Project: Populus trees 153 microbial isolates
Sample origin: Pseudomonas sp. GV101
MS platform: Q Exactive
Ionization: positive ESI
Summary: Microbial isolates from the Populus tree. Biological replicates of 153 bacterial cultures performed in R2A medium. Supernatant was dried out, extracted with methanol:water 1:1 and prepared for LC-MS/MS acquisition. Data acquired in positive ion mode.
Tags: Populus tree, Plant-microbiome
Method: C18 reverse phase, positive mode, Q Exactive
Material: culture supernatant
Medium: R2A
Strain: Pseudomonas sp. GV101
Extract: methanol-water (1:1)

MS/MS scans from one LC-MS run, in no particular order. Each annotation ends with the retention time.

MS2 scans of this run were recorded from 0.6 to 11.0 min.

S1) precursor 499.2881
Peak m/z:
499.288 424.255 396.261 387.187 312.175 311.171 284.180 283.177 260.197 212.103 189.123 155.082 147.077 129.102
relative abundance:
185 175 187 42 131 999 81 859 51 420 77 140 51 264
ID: C22H39N6O7+; most likely C22H38N6O7 as [M+H]+. No structure assigned. Likely class: Polypeptides. Estimated probability 0.99. RT 1.8 min.
Peak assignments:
  m/z 499.288 precursor
  m/z 424.255 C20H34N5O5+ (loss of C2H5NO2)
  m/z 396.261 C19H34N5O4+
  m/z 387.187 C16H27N4O7+
  m/z 311.171 C14H23N4O4+
  m/z 283.177 C13H23N4O3+
  m/z 260.197 C12H26N3O3+
  m/z 212.103 C9H14N3O3+
  m/z 189.123 C8H17N2O3+
  m/z 155.082 C7H11N2O2+
  m/z 147.077 C5H11N2O3+
  m/z 129.102 C6H13N2O+

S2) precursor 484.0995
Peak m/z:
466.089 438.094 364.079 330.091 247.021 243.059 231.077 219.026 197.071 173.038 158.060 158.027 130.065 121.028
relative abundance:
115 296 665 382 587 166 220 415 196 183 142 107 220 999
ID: C23H22N3O5S2+; most likely C23H21N3O5S2 as [M+H]+. No structure assigned. Estimated probability 0.96. RT 4.6 min.
Peak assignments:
  m/z 466.089 C23H20N3O4S2+ (loss of H2O)
  m/z 438.094 C22H20N3O3S2+ (loss of CH2O2)
  m/z 364.079 C16H18N3O3S2+
  m/z 330.091 C16H16N3O3S+
  m/z 243.059 C13H11N2OS+
  m/z 231.077 C12H11N2O3+
  m/z 197.071 C12H9N2O+
  m/z 158.060 C10H8NO+
  m/z 158.027 C6H8NO2S+
  m/z 130.065 C9H8N+
  m/z 121.028 C7H5O2+

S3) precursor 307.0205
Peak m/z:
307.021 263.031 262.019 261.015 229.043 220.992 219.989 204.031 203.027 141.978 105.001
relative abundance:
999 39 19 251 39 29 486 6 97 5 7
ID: Composition C13H11N2O3S2+; not identified further. Estimated probability 1.00. RT 5.1 min.
Peak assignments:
  m/z 307.021 precursor
  m/z 263.031 C12H11N2OS2+ (loss of CO2)
  m/z 261.015 C12H9N2OS2+ (loss of CH2O2)
  m/z 229.043 C12H9N2OS+ (loss of CH2O2S)
  m/z 219.989 C10H6NOS2+ (loss of C3H5NO2)
  m/z 203.027 C10H7N2OS+

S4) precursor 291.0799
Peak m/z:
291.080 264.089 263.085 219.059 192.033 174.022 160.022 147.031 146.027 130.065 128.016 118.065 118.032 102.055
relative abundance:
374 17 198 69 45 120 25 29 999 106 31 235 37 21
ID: Ion formula probably C14H15N2O3S+. Estimated probability 0.69. RT 3.4 min.
Peak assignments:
  m/z 291.080 precursor
  m/z 263.085 C13H15N2O2S+ (loss of CO)
  m/z 219.059 C11H11N2OS+ (loss of C3H4O2)
  m/z 174.022 C6H8NO3S+
  m/z 146.027 C5H8NO2S+
  m/z 130.065 C9H8N+
  m/z 118.065 C8H8N+

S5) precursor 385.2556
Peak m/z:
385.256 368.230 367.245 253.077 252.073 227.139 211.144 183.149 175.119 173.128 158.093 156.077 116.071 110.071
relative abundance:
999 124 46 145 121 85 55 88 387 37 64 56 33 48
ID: C17H33N6O4+; most likely C17H32N6O4 as [M+H]+. No structure assigned. Likely class: Polypeptides. Estimated probability 0.96. RT 0.6 min.
Peak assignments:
  m/z 385.256 precursor
  m/z 368.230 C17H30N5O4+ (loss of NH3)
  m/z 367.245 C17H31N6O3+ (loss of H2O)
  m/z 227.139 C11H19N2O3+
  m/z 211.144 C11H19N2O2+
  m/z 183.149 C10H19N2O+
  m/z 175.119 C6H15N4O2+
  m/z 173.128 C8H17N2O2+
  m/z 158.093 C6H12N3O2+
  m/z 156.077 C6H10N3O2+
  m/z 116.071 C5H10NO2+
  m/z 110.071 C5H8N3+
